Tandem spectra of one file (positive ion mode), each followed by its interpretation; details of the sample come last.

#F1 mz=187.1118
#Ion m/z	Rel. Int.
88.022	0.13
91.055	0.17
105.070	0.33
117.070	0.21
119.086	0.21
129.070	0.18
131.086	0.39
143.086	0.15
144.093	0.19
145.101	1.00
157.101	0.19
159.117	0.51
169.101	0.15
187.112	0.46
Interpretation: Ion formula C13H15O+; adduct and structure open. Energy setting: 27.5.
Fragment ions: 187.112 C13H15O+ (precursor) | 169.101 C13H13+ | 159.117 C12H15+ | 157.101 C12H13+ | 145.101 C11H13+ | 144.093 C11H12+• | 143.086 C11H11+ | 131.086 C10H11+ | 129.070 C10H9+ | 119.086 C9H11+ | 117.070 C9H9+ | 105.070 C8H9+ | 91.055 C7H7+

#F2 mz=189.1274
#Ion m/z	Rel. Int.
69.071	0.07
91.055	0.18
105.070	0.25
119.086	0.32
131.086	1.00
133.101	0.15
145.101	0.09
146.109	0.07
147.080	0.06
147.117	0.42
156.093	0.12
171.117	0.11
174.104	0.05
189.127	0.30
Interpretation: Ion formula C13H17O+; adduct and structure open. Energy setting: 27.5.
Structure candidates for C13H18O2 [M+H-H2O]+, most likely first: CC(=O)C=C=C1C(C)=CC(O)CC1(C)C 7% | C=C1C=CCC(C)(C)C1(O)C=CC(C)=O 5% | none of these 88%
Fragment ions: 189.127 C13H17O+ (precursor) | 171.117 C13H15+ | 156.093 C12H12+• | 147.117 C11H15+ | 147.080 C10H11O+ | 145.101 C11H13+ | 133.101 C10H13+ | 131.086 C10H11+ | 119.086 C9H11+ | 105.070 C8H9+ | 91.055 C7H7+ | 69.071 C5H9+

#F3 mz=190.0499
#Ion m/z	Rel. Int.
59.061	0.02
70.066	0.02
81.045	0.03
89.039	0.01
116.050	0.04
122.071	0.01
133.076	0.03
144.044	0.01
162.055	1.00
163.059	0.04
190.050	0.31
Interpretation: C10H8NO3+; most likely C10H7NO3 as [M+H]+. No structure assigned. Class: Quinolines and derivatives. Energy setting: 27.5.
Structure candidates for C10H7NO3 [M+H]+, most likely first: Kynurenic acid, O=C(O)c1cc(=O)c2ccccc2[nH]1 30% | 8-hydroxy-2-quinolinecarboxylic acid, O=C(O)c1ccc2cccc(O)c2n1 6% | none of these 64%
Fragment ions: 190.050 C10H8NO3+ (precursor) | 162.055 C9H8NO2+

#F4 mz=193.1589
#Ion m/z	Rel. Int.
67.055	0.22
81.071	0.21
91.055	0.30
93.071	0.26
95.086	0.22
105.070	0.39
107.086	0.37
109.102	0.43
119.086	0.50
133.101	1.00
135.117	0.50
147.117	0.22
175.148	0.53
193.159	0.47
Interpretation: Ion formula C13H21O+; adduct and structure open. Energy setting: 27.5.
Fragment ions: 193.159 C13H21O+ (precursor) | 175.148 C13H19+ | 147.117 C11H15+ | 135.117 C10H15+ | 133.101 C10H13+ | 119.086 C9H11+ | 109.102 C8H13+ | 107.086 C8H11+ | 105.070 C8H9+ | 95.086 C7H11+ | 93.071 C7H9+ | 91.055 C7H7+ | 81.071 C6H9+ | 67.055 C5H7+

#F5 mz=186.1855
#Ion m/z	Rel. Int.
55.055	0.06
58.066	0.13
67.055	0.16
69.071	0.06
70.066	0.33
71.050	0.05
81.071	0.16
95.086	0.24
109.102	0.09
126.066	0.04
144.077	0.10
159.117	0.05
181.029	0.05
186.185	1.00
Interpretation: Ion formula C11H24NO+; adduct and structure open. Energy setting: 27.5.
Structure candidates for C11H23NO [M+H]+, most likely first: 1-(aminomethyl)-5-methyl-2-propan-2-ylcyclohexan-1-ol, CC1CCC(C(C)C)C(O)(CN)C1 7% | 1,2-dimethyl-2-(methylamino)-3-propan-2-ylcyclopentan-1-ol, CNC1(C)C(C(C)C)CCC1(C)O 6% | none of these 87%
Fragment ions: 186.185 C11H24NO+ (precursor) | 109.102 C8H13+ | 95.086 C7H11+ | 81.071 C6H9+ | 71.050 C4H7O+ | 70.066 C4H8N+ | 69.071 C5H9+ | 67.055 C5H7+ | 58.066 C3H8N+ | 55.055 C4H7+

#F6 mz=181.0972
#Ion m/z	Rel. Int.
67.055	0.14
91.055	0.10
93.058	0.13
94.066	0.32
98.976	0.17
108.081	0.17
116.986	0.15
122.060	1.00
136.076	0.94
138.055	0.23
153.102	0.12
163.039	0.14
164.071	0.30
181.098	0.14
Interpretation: Ion formula C9H13N2O2+; adduct and structure open. Energy setting: 27.5.
Fragment ions: 181.098 C9H13N2O2+ (precursor) | 164.071 C9H10NO2+ | 153.102 C8H13N2O+ | 138.055 C7H8NO2+ | 136.076 C8H10NO+ | 122.060 C7H8NO+ | 108.081 C7H10N+ | 94.066 C6H8N+ | 93.058 C6H7N+• | 91.055 C7H7+ | 67.055 C5H7+

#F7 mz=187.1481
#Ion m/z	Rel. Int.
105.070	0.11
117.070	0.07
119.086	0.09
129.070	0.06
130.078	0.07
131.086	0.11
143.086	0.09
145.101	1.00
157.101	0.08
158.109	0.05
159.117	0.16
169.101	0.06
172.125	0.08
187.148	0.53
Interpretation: Ion formula C14H19+; adduct and structure open. Energy setting: 27.5.
Fragment ions: 187.148 C14H19+ (precursor) | 159.117 C12H15+ | 157.101 C12H13+ | 145.101 C11H13+ | 143.086 C11H11+ | 131.086 C10H11+ | 129.070 C10H9+ | 119.086 C9H11+ | 117.070 C9H9+ | 105.070 C8H9+

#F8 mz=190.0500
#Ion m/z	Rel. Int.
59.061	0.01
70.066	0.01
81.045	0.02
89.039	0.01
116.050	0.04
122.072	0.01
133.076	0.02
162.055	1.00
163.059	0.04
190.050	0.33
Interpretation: C10H8NO3+; most likely C10H7NO3 as [M+H]+. No structure assigned. Class: Quinolines and derivatives. Energy setting: 27.5.
Structure candidates for C10H7NO3 [M+H]+, most likely first: Kynurenic acid, O=C(O)c1cc(=O)c2ccccc2[nH]1 30% | 8-hydroxy-2-quinolinecarboxylic acid, O=C(O)c1ccc2cccc(O)c2n1 6% | none of these 64%
Fragment ions: 190.050 C10H8NO3+ (precursor) | 162.055 C9H8NO2+

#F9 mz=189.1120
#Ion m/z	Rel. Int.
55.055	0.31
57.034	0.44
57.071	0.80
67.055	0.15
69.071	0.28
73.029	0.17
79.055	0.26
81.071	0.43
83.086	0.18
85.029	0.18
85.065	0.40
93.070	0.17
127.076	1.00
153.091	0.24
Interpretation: Ion formula C9H17O4+; adduct and structure open. Energy setting: 27.5.
Fragment ions: 153.091 C9H13O2+ | 127.076 C7H11O2+ | 93.070 C7H9+ | 85.065 C5H9O+ | 85.029 C4H5O2+ | 83.086 C6H11+ | 81.071 C6H9+ | 79.055 C6H7+ | 73.029 C3H5O2+ | 69.071 C5H9+ | 67.055 C5H7+ | 57.071 C4H9+ | 57.034 C3H5O+ | 55.055 C4H7+

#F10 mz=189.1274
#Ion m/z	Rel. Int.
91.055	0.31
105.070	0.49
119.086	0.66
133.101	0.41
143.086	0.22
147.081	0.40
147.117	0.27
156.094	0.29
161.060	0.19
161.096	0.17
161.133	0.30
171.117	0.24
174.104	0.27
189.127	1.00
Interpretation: Ion formula C13H17O+; adduct and structure open. Energy setting: 27.5.
Fragment ions: 189.127 C13H17O+ (precursor) | 174.104 C12H14O+• | 171.117 C13H15+ | 161.133 C12H17+ | 161.096 C11H13O+ | 156.094 C12H12+• | 147.117 C11H15+ | 147.081 C10H11O+ | 143.086 C11H11+ | 133.101 C10H13+ | 119.086 C9H11+ | 105.070 C8H9+ | 91.055 C7H7+

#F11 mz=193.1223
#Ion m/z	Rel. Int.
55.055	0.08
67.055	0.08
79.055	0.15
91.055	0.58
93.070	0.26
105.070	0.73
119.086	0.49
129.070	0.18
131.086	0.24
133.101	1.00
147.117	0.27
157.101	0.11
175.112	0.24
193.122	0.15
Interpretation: Ion formula C12H17O2+; adduct and structure open. Energy setting: 27.5.
Fragment ions: 193.122 C12H17O2+ (precursor) | 175.112 C12H15O+ | 157.101 C12H13+ | 147.117 C11H15+ | 133.101 C10H13+ | 131.086 C10H11+ | 129.070 C10H9+ | 119.086 C9H11+ | 105.070 C8H9+ | 93.070 C7H9+ | 91.055 C7H7+ | 79.055 C6H7+ | 67.055 C5H7+ | 55.055 C4H7+

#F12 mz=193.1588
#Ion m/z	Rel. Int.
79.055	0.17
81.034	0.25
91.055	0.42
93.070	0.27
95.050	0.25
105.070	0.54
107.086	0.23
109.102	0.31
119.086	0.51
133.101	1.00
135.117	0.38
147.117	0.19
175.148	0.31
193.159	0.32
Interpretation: Ion formula C13H21O+; adduct and structure open. Energy setting: 27.5.
Fragment ions: 193.159 C13H21O+ (precursor) | 175.148 C13H19+ | 147.117 C11H15+ | 135.117 C10H15+ | 133.101 C10H13+ | 119.086 C9H11+ | 109.102 C8H13+ | 107.086 C8H11+ | 105.070 C8H9+ | 95.050 C6H7O+ | 93.070 C7H9+ | 91.055 C7H7+ | 81.034 C5H5O+ | 79.055 C6H7+

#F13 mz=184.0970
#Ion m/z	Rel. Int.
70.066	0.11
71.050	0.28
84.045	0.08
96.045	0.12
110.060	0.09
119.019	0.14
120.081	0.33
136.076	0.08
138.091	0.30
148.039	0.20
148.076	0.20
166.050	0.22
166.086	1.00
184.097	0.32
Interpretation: Ion formula C9H14NO3+; adduct and structure open. Energy setting: 27.5.
Fragment ions: 184.097 C9H14NO3+ (precursor) | 166.086 C9H12NO2+ | 148.076 C9H10NO+ | 138.091 C8H12NO+ | 136.076 C8H10NO+ | 120.081 C8H10N+ | 110.060 C6H8NO+ | 96.045 C5H6NO+ | 84.045 C4H6NO+ | 71.050 C4H7O+ | 70.066 C4H8N+

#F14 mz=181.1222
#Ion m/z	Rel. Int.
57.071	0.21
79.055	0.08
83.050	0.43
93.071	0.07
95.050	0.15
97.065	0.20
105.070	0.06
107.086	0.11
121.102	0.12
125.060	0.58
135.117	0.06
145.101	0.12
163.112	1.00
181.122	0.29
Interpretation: Ion formula C11H17O2+; adduct and structure open. Energy setting: 27.5.
Fragment ions: 181.122 C11H17O2+ (precursor) | 163.112 C11H15O+ | 145.101 C11H13+ | 135.117 C10H15+ | 125.060 C7H9O2+ | 121.102 C9H13+ | 107.086 C8H11+ | 105.070 C8H9+ | 97.065 C6H9O+ | 95.050 C6H7O+ | 93.071 C7H9+ | 83.050 C5H7O+ | 79.055 C6H7+ | 57.071 C4H9+

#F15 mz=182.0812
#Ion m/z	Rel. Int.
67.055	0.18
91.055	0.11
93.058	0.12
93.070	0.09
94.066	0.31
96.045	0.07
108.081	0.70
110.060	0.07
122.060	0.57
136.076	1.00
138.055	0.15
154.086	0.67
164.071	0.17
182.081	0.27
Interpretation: Ion formula C9H12NO3+; adduct and structure open. Energy setting: 27.5.
Fragment ions: 182.081 C9H12NO3+ (precursor) | 164.071 C9H10NO2+ | 154.086 C8H12NO2+ | 138.055 C7H8NO2+ | 136.076 C8H10NO+ | 122.060 C7H8NO+ | 110.060 C6H8NO+ | 108.081 C7H10N+ | 96.045 C5H6NO+ | 94.066 C6H8N+ | 93.070 C7H9+ | 93.058 C6H7N+• | 91.055 C7H7+ | 67.055 C5H7+

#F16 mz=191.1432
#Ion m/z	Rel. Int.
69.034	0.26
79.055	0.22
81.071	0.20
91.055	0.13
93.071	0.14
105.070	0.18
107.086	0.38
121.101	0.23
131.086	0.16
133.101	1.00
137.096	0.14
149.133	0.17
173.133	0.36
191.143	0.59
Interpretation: Ion formula C13H19O+; adduct and structure open. Energy setting: 27.5.
Fragment ions: 191.143 C13H19O+ (precursor) | 173.133 C13H17+ | 149.133 C11H17+ | 137.096 C9H13O+ | 133.101 C10H13+ | 131.086 C10H11+ | 121.101 C9H13+ | 107.086 C8H11+ | 105.070 C8H9+ | 93.071 C7H9+ | 91.055 C7H7+ | 81.071 C6H9+ | 79.055 C6H7+ | 69.034 C4H5O+

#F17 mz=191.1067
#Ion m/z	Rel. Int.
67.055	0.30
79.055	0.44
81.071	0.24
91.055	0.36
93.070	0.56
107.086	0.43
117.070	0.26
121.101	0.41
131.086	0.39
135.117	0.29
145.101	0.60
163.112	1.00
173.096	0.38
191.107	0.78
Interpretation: Ion formula C12H15O2+; adduct and structure open. Energy setting: 27.5.
Fragment ions: 191.107 C12H15O2+ (precursor) | 173.096 C12H13O+ | 163.112 C11H15O+ | 145.101 C11H13+ | 135.117 C10H15+ | 131.086 C10H11+ | 121.101 C9H13+ | 117.070 C9H9+ | 107.086 C8H11+ | 93.070 C7H9+ | 91.055 C7H7+ | 81.071 C6H9+ | 79.055 C6H7+ | 67.055 C5H7+

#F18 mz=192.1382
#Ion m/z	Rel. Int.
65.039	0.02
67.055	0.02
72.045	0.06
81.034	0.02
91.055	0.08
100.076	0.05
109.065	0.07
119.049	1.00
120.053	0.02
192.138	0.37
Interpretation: Ion formula C12H18NO+; adduct and structure open. Class: Benzene and substituted derivatives. Energy setting: 27.5.
Fragment ions: 192.138 C12H18NO+ (precursor) | 119.049 C8H7O+ | 109.065 C7H9O+ | 100.076 C5H10NO+ | 91.055 C7H7+ | 72.045 C3H6NO+

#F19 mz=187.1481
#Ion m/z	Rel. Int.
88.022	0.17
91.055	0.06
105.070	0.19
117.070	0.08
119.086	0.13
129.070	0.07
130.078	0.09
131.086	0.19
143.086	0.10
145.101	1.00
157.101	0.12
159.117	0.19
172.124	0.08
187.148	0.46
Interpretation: Ion formula C14H19+; adduct and structure open. Energy setting: 27.5.
Fragment ions: 187.148 C14H19+ (precursor) | 159.117 C12H15+ | 157.101 C12H13+ | 145.101 C11H13+ | 143.086 C11H11+ | 131.086 C10H11+ | 129.070 C10H9+ | 119.086 C9H11+ | 117.070 C9H9+ | 105.070 C8H9+ | 91.055 C7H7+

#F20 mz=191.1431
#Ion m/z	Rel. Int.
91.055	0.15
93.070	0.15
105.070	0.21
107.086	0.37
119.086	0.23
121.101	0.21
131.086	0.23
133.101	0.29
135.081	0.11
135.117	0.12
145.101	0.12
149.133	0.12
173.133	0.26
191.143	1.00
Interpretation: Ion formula C13H19O+; adduct and structure open. Energy setting: 27.5.
Fragment ions: 191.143 C13H19O+ (precursor) | 173.133 C13H17+ | 149.133 C11H17+ | 145.101 C11H13+ | 135.117 C10H15+ | 135.081 C9H11O+ | 133.101 C10H13+ | 131.086 C10H11+ | 121.101 C9H13+ | 119.086 C9H11+ | 107.086 C8H11+ | 105.070 C8H9+ | 93.070 C7H9+ | 91.055 C7H7+

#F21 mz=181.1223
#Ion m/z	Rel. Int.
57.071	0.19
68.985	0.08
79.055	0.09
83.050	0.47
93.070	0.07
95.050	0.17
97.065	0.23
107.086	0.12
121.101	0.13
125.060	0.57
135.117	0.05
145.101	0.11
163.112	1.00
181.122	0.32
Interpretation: Ion formula C11H17O2+; adduct and structure open. Energy setting: 27.5.
Fragment ions: 181.122 C11H17O2+ (precursor) | 163.112 C11H15O+ | 145.101 C11H13+ | 135.117 C10H15+ | 125.060 C7H9O2+ | 121.101 C9H13+ | 107.086 C8H11+ | 97.065 C6H9O+ | 95.050 C6H7O+ | 93.070 C7H9+ | 83.050 C5H7O+ | 79.055 C6H7+ | 57.071 C4H9+

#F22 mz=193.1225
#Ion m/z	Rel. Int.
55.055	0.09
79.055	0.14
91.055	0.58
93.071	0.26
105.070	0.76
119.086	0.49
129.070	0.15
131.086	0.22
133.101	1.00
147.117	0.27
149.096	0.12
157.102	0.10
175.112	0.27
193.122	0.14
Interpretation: Ion formula C12H17O2+; adduct and structure open. Energy setting: 27.5.
Fragment ions: 193.122 C12H17O2+ (precursor) | 175.112 C12H15O+ | 157.102 C12H13+ | 149.096 C10H13O+ | 147.117 C11H15+ | 133.101 C10H13+ | 131.086 C10H11+ | 129.070 C10H9+ | 119.086 C9H11+ | 105.070 C8H9+ | 93.071 C7H9+ | 91.055 C7H7+ | 79.055 C6H7+ | 55.055 C4H7+

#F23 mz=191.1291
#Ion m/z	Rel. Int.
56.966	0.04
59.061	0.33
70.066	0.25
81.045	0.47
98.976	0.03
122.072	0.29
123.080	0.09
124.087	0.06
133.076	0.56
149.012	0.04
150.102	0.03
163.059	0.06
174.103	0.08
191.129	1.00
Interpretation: Ion formula C10H15N4+; adduct and structure open. Energy setting: 27.5.
Fragment ions: 191.129 C10H15N4+ (precursor) | 174.103 C10H12N3+ | 150.102 C8H12N3+ | 133.076 C8H9N2+ | 124.087 C6H10N3+ | 123.080 C6H9N3+• | 122.072 C6H8N3+ | 81.045 C4H5N2+ | 70.066 C4H8N+ | 59.061 C2H7N2+

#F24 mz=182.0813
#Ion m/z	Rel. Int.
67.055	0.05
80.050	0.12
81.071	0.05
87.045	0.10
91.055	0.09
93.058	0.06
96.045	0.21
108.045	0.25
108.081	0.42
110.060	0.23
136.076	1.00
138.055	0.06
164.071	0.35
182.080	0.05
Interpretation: C9H12NO3+; most likely C9H11NO3 as [M+H]+. No structure assigned. Energy setting: 27.5.
Fragment ions: 182.080 C9H12NO3+ (precursor) | 164.071 C9H10NO2+ | 138.055 C7H8NO2+ | 136.076 C8H10NO+ | 110.060 C6H8NO+ | 108.081 C7H10N+ | 108.045 C6H6NO+ | 96.045 C5H6NO+ | 91.055 C7H7+ | 87.045 C4H7O2+ | 81.071 C6H9+ | 80.050 C5H6N+ | 67.055 C5H7+

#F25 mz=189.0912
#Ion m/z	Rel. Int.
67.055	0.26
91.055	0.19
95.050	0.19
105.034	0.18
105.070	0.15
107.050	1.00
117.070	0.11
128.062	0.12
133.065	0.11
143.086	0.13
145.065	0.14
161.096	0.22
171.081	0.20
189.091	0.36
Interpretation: Ion formula C12H13O2+; adduct and structure open. Energy setting: 27.5.
Fragment ions: 189.091 C12H13O2+ (precursor) | 171.081 C12H11O+ | 161.096 C11H13O+ | 145.065 C10H9O+ | 143.086 C11H11+ | 133.065 C9H9O+ | 128.062 C10H8+• | 117.070 C9H9+ | 107.050 C7H7O+ | 105.070 C8H9+ | 105.034 C7H5O+ | 95.050 C6H7O+ | 91.055 C7H7+ | 67.055 C5H7+

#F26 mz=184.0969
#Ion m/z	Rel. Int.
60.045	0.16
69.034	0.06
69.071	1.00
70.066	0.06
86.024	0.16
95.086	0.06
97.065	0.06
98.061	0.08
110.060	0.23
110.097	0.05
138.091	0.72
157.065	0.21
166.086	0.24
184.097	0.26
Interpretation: Ion formula C9H14NO3+; adduct and structure open. Energy setting: 27.5.
Fragment ions: 184.097 C9H14NO3+ (precursor) | 166.086 C9H12NO2+ | 138.091 C8H12NO+ | 110.097 C7H12N+ | 110.060 C6H8NO+ | 98.061 C5H8NO+ | 97.065 C6H9O+ | 95.086 C7H11+ | 86.024 C3H4NO2+ | 70.066 C4H8N+ | 69.071 C5H9+ | 69.034 C4H5O+ | 60.045 C2H6NO+

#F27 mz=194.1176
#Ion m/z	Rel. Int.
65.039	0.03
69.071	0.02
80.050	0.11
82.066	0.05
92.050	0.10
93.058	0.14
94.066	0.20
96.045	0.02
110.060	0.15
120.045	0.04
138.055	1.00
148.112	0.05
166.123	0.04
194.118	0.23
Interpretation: C11H16NO2+; most likely C11H15NO2 as [M+H]+. No structure assigned. Energy setting: 27.5.
Fragment ions: 194.118 C11H16NO2+ (precursor) | 148.112 C10H14N+ | 138.055 C7H8NO2+ | 120.045 C7H6NO+ | 110.060 C6H8NO+ | 94.066 C6H8N+ | 93.058 C6H7N+• | 92.050 C6H6N+ | 82.066 C5H8N+ | 80.050 C5H6N+

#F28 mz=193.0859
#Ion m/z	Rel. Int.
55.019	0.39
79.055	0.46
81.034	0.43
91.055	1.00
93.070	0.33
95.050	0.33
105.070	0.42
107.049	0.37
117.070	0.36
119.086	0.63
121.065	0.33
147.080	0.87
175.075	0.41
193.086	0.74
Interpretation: Ion formula C11H13O3+; adduct and structure open. Energy setting: 27.5.
Structure candidates for C11H14O4 [M+H-H2O]+, most likely first: OC1C2COC(O2)C2C3CC(C4OC34)C12 7% | OC1C2(CO2)C2OC2C23CCCCC12O3 5% | none of these 88%
Fragment ions: 193.086 C11H13O3+ (precursor) | 175.075 C11H11O2+ | 147.080 C10H11O+ | 121.065 C8H9O+ | 119.086 C9H11+ | 117.070 C9H9+ | 107.049 C7H7O+ | 105.070 C8H9+ | 95.050 C6H7O+ | 93.070 C7H9+ | 91.055 C7H7+ | 81.034 C5H5O+ | 79.055 C6H7+ | 55.019 C3H3O+

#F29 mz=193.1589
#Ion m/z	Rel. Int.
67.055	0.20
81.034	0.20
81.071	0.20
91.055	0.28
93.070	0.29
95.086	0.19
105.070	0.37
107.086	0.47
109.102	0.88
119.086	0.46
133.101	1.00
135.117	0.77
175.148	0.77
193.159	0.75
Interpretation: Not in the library, but it fragments like b-Caryophyllene oxide (C=C1CCC2OC2(C)CCC2C1CC2(C)C) offset by -28.0313 = -C2H4. That gives C13H20O ([M+H]+). The link is tentative. Energy setting: 27.5.
Fragment ions: 193.159 C13H21O+ (precursor) | 175.148 C13H19+ | 135.117 C10H15+ | 133.101 C10H13+ | 119.086 C9H11+ | 109.102 C8H13+ | 107.086 C8H11+ | 105.070 C8H9+ | 95.086 C7H11+ | 93.070 C7H9+ | 91.055 C7H7+ | 81.071 C6H9+ | 81.034 C5H5O+ | 67.055 C5H7+

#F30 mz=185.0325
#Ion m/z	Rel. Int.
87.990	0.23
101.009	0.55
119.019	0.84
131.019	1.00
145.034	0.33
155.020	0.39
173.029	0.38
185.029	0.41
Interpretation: Unknown. Energy setting: 27.5.

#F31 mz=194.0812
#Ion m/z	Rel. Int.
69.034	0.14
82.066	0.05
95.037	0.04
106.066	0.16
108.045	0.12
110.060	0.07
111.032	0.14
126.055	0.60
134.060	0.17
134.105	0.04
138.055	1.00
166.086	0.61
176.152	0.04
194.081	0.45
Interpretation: Ion formula C10H12NO3+; adduct and structure open. Energy setting: 27.5.
Fragment ions: 194.081 C10H12NO3+ (precursor) | 166.086 C9H12NO2+ | 138.055 C7H8NO2+ | 134.060 C8H8NO+ | 126.055 C6H8NO2+ | 111.032 C5H5NO2+• | 110.060 C6H8NO+ | 108.045 C6H6NO+ | 106.066 C7H8N+ | 82.066 C5H8N+ | 69.034 C4H5O+

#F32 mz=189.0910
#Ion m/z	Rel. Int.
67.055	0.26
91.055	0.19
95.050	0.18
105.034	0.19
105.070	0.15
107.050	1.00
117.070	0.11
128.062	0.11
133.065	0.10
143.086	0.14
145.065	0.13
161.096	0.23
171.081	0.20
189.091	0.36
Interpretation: Ion formula C12H13O2+; adduct and structure open. Energy setting: 27.5.
Fragment ions: 189.091 C12H13O2+ (precursor) | 171.081 C12H11O+ | 161.096 C11H13O+ | 145.065 C10H9O+ | 143.086 C11H11+ | 133.065 C9H9O+ | 128.062 C10H8+• | 117.070 C9H9+ | 107.050 C7H7O+ | 105.070 C8H9+ | 105.034 C7H5O+ | 95.050 C6H7O+ | 91.055 C7H7+ | 67.055 C5H7+

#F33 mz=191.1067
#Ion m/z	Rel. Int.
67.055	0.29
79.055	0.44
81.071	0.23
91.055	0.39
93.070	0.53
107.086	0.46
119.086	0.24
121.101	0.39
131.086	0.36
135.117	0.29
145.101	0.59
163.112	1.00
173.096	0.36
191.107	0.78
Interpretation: Ion formula C12H15O2+; adduct and structure open. Energy setting: 27.5.
Fragment ions: 191.107 C12H15O2+ (precursor) | 173.096 C12H13O+ | 163.112 C11H15O+ | 145.101 C11H13+ | 135.117 C10H15+ | 131.086 C10H11+ | 121.101 C9H13+ | 119.086 C9H11+ | 107.086 C8H11+ | 93.070 C7H9+ | 91.055 C7H7+ | 81.071 C6H9+ | 79.055 C6H7+ | 67.055 C5H7+

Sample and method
Organism listed for the study: Lygodium japonicum
MS platform: Q Exactive
Study: Reference metabolome of Lygodium japonicum, several tissues, redundant spectra removed
